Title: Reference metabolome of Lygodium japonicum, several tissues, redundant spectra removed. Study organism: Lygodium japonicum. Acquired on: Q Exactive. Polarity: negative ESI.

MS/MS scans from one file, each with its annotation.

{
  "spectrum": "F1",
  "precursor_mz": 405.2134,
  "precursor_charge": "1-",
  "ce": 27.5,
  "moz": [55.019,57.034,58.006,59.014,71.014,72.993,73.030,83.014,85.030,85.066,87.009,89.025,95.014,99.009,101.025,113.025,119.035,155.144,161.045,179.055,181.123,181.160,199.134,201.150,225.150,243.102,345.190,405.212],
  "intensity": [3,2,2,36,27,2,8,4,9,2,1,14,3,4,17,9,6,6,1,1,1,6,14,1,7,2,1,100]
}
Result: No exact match. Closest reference: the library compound, CC(CCC1C(C(=O)O)=CC(=O)CC1(C)C)OC1OC(CO)C(O)C(O)C1O ([M-H]- 401.1817), shifted by +4.0313 (+H4). Formula C19H34O9, [M-H]-. Likely change: four more hydrogens. The link is tentative.
Peak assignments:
- 55.019 C3H3O-
- 57.034 C3H5O-
- 59.014 C2H3O2-
- 71.014 C3H3O2-
- 72.993 C2HO3-
- 73.030 C3H5O2-
- 83.014 C4H3O2-
- 85.030 C4H5O2-
- 87.009 C3H3O3-
- 89.025 C3H5O3-
- 95.014 C5H3O2-
- 99.009 C4H3O3-
- 101.025 C4H5O3-
- 113.025 C5H5O3-
- 119.035 C4H7O4-
- 181.160 C12H21O-
- 225.150 C13H21O3-
- 405.212 precursor

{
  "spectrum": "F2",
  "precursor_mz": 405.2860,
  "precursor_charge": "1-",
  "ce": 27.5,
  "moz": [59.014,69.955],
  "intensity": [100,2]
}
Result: The ion is C21H41O7-. Estimated probability 0.93.
Peak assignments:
- 59.014 C2H3O2-

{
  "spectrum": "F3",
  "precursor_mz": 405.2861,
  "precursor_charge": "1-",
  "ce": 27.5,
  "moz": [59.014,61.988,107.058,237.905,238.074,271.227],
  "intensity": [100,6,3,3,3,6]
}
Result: The ion is C21H41O7-. Estimated probability 0.93.
Peak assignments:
- 59.014 C2H3O2-

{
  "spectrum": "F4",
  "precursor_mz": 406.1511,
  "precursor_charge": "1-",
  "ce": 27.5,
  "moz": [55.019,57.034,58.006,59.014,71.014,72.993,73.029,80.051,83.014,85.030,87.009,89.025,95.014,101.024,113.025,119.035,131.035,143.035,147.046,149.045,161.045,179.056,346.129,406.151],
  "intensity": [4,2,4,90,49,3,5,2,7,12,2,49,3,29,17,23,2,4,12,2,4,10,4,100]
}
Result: Ion C20H24NO8-, likely [M-H]- of C20H25NO8; structure open. Estimated probability 0.81.
Peak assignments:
- 55.019 C3H3O-
- 59.014 C2H3O2-
- 71.014 C3H3O2-
- 73.029 C3H5O2-
- 83.014 C4H3O2-
- 85.030 C4H5O2-
- 89.025 C3H5O3-
- 101.024 C4H5O3-
- 113.025 C5H5O3-
- 119.035 C4H7O4-
- 143.035 C6H7O4-
- 147.046 C9H7O2-
- 161.045 C6H9O5-
- 179.056 C6H11O6-
- 406.151 precursor

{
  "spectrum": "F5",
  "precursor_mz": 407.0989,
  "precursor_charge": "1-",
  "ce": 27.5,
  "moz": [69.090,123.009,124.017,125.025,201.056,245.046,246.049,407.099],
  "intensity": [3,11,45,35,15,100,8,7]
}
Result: Ion C19H19O10-, likely [M-H]- of C19H20O10; structure open. Likely class: Tannins. Estimated probability 0.98.
Peak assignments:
- 124.017 C6H4O3-•
- 125.025 C6H5O3-
- 201.056 C12H9O3-
- 245.046 C13H9O5-
- 407.099 precursor

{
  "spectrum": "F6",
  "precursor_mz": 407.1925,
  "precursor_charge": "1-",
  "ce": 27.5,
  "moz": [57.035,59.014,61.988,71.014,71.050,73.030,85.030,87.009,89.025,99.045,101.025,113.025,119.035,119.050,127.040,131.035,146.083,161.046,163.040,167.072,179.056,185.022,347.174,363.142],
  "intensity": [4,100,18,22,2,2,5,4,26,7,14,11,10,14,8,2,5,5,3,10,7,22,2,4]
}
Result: The ion is C18H31O10-. Estimated probability 1.00.
Peak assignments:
- 57.035 C3H5O-
- 59.014 C2H3O2-
- 71.014 C3H3O2-
- 85.030 C4H5O2-
- 89.025 C3H5O3-
- 99.045 C5H7O2-
- 101.025 C4H5O3-
- 113.025 C5H5O3-
- 119.035 C4H7O4-
- 119.050 C8H7O-
- 127.040 C6H7O3-
- 161.046 C6H9O5-
- 167.072 C9H11O3-
- 179.056 C6H11O6-

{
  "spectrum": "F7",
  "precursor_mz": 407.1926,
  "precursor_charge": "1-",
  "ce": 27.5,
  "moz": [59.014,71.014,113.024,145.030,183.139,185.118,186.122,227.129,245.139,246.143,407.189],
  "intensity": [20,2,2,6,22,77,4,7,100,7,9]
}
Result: The ion is C18H31O10-. Likely class: Fatty Acyls. Estimated probability 1.00.
Peak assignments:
- 59.014 C2H3O2-
- 145.030 C9H5O2-
- 183.139 C11H19O2-
- 185.118 C10H17O3-
- 227.129 C12H19O4-
- 245.139 C12H21O5-
- 407.189 precursor

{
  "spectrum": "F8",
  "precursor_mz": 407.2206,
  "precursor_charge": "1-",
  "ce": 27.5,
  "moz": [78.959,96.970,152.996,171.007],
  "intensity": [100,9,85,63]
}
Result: Lipid LPA 16:1 (C19H37O7P, [M-H]-); chains and positions are not fixed. Estimated probability 0.97.
Peak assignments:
- 78.959 O3P-
- 96.970 H2O4P-
- 152.996 C3H6O5P-
- 171.007 C3H8O6P-

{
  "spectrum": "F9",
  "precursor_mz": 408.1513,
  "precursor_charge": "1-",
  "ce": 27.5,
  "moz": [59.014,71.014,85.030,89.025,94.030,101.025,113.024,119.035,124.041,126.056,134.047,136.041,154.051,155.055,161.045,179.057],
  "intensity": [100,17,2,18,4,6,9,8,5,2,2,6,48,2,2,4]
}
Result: Best ion formula, uncertain: C16H26NO11-. Estimated probability 0.87.
Peak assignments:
- 59.014 C2H3O2-
- 71.014 C3H3O2-
- 89.025 C3H5O3-
- 94.030 C5H4NO-
- 101.025 C4H5O3-
- 113.024 C5H5O3-
- 119.035 C4H7O4-
- 124.041 C6H6NO2-
- 136.041 C7H6NO2-
- 154.051 C7H8NO3-

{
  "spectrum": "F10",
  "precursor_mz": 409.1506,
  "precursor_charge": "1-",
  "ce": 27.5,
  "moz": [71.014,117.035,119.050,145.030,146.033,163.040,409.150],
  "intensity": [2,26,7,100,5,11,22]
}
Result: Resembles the [M-H]- spectrum of 2-Propenoic acid, 3-(4-hydroxyphenyl)-, 3-(beta-D-glucopyranosyloxy)-1-methylbutyl ester, (2E)- (CC(CC(C)OC1OC(CO)C(O)C(O)C1O)OC(=O)C=Cc1ccc(O)cc1, m/z 411.1661); the precursor differs by -H2. Likely C20H26O9, observed as [M-H]-. Treat the relationship as a lead only.
Peak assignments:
- 71.014 C3H3O2-
- 117.035 C8H5O-
- 119.050 C8H7O-
- 145.030 C9H5O2-
- 163.040 C9H7O3-
- 409.150 precursor

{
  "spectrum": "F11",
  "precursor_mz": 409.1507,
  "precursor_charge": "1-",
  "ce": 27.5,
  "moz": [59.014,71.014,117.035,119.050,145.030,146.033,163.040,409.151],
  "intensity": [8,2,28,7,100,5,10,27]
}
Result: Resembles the [M-H]- spectrum of 2-Propenoic acid, 3-(4-hydroxyphenyl)-, 3-(beta-D-glucopyranosyloxy)-1-methylbutyl ester, (2E)- (CC(CC(C)OC1OC(CO)C(O)C(O)C1O)OC(=O)C=Cc1ccc(O)cc1, m/z 411.1661); the precursor differs by -H2. Ion C20H25O9-, neutral C20H26O9. Treat the relationship as a lead only.
Peak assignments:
- 59.014 C2H3O2-
- 71.014 C3H3O2-
- 117.035 C8H5O-
- 119.050 C8H7O-
- 145.030 C9H5O2-
- 163.040 C9H7O3-
- 409.151 precursor

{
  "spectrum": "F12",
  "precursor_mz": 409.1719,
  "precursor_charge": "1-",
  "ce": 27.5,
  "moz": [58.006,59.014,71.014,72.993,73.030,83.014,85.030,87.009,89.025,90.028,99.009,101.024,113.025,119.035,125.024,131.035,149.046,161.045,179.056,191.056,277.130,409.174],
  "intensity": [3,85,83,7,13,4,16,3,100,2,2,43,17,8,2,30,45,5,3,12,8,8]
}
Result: The ion is C17H29O11-. Estimated probability 1.00.
Peak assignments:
- 59.014 C2H3O2-
- 71.014 C3H3O2-
- 72.993 C2HO3-
- 73.030 C3H5O2-
- 85.030 C4H5O2-
- 89.025 C3H5O3-
- 101.024 C4H5O3-
- 113.025 C5H5O3-
- 119.035 C4H7O4-
- 131.035 C5H7O4-
- 149.046 C5H9O5-
- 161.045 C6H9O5-
- 191.056 C7H11O6-
- 277.130 C12H21O7-
- 409.174 precursor

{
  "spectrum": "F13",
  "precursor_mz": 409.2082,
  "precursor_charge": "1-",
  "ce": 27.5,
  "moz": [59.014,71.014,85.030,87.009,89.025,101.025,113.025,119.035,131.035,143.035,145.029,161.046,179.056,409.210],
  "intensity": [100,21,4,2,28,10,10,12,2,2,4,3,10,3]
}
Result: Level 3: related to the [M+CH3COO]- ion of 2-(hydroxymethyl)-6-(6-hydroxy-6-methyl-3-propan-2-ylcyclohex-3-en-1-yl)oxyoxane-3,4,5-triol, CC(C)C1=CCC(C)(O)C(OC2OC(CO)C(O)C(O)C2O)C1, with +H2O (+18.0106 Da). That gives C18H33O10-. The scaffold is a hypothesis.
Peak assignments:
- 59.014 C2H3O2-
- 71.014 C3H3O2-
- 89.025 C3H5O3-
- 101.025 C4H5O3-
- 113.025 C5H5O3-
- 119.035 C4H7O4-
- 131.035 C5H7O4-
- 143.035 C6H7O4-
- 161.046 C6H9O5-
- 179.056 C6H11O6-
- 409.210 precursor

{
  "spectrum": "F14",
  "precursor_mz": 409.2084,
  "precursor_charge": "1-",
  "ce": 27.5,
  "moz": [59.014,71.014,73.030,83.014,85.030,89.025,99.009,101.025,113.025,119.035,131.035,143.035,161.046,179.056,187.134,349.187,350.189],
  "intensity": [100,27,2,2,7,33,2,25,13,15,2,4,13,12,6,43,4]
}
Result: The ion is C18H33O10-. Estimated probability 0.99.
Peak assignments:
- 59.014 C2H3O2-
- 71.014 C3H3O2-
- 85.030 C4H5O2-
- 89.025 C3H5O3-
- 101.025 C4H5O3-
- 113.025 C5H5O3-
- 119.035 C4H7O4-
- 161.046 C6H9O5-
- 179.056 C6H11O6-
- 187.134 C10H19O3-
- 349.187 C16H29O8-

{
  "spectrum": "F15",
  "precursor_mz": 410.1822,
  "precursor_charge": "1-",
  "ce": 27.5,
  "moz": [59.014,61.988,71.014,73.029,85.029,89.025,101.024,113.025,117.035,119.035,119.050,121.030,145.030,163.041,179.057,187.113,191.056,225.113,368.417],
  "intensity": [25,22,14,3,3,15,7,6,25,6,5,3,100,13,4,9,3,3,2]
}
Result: Best ion formula, uncertain: C20H28NO8-. Estimated probability 0.73.
Peak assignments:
- 59.014 C2H3O2-
- 71.014 C3H3O2-
- 89.025 C3H5O3-
- 101.024 C4H5O3-
- 113.025 C5H5O3-
- 117.035 C8H5O-
- 119.035 C4H7O4-
- 119.050 C8H7O-
- 145.030 C9H5O2-
- 163.041 C9H7O3-
- 187.113 C13H15O-

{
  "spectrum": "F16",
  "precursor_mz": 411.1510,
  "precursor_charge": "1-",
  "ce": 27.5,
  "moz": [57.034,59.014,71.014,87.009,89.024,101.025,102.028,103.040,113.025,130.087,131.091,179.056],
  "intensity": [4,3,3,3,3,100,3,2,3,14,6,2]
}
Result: The ion is C16H27O12-. Estimated probability 0.96.
Peak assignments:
- 101.025 C4H5O3-

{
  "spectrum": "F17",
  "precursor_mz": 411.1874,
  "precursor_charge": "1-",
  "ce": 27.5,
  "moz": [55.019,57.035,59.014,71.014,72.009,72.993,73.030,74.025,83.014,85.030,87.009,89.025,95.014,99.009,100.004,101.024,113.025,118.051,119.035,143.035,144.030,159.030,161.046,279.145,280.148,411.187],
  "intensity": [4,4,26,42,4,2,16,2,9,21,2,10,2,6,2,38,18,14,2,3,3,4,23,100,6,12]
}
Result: Ion C17H31O11-, likely [M-H]- of C17H32O11; structure open. Likely class: Fatty Acyls. Estimated probability 0.97.
Peak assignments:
- 55.019 C3H3O-
- 59.014 C2H3O2-
- 71.014 C3H3O2-
- 73.030 C3H5O2-
- 83.014 C4H3O2-
- 85.030 C4H5O2-
- 89.025 C3H5O3-
- 99.009 C4H3O3-
- 101.024 C4H5O3-
- 113.025 C5H5O3-
- 159.030 C6H7O5-
- 161.046 C6H9O5-
- 279.145 C12H23O7-
- 411.187 precursor

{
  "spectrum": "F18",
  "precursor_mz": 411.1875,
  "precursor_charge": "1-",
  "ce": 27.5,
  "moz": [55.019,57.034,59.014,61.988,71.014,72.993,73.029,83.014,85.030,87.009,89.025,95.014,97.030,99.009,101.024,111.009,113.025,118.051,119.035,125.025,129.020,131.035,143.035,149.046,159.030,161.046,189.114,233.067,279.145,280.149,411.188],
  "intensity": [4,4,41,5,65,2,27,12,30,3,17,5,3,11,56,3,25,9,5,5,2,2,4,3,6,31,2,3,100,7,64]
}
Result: The ion is C17H31O11-. Likely class: Fatty Acyls. Estimated probability 1.00.
Peak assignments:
- 55.019 C3H3O-
- 57.034 C3H5O-
- 59.014 C2H3O2-
- 71.014 C3H3O2-
- 73.029 C3H5O2-
- 83.014 C4H3O2-
- 85.030 C4H5O2-
- 89.025 C3H5O3-
- 95.014 C5H3O2-
- 99.009 C4H3O3-
- 101.024 C4H5O3-
- 113.025 C5H5O3-
- 119.035 C4H7O4-
- 125.025 C6H5O3-
- 159.030 C6H7O5-
- 161.046 C6H9O5-
- 279.145 C12H23O7-
- 411.188 precursor
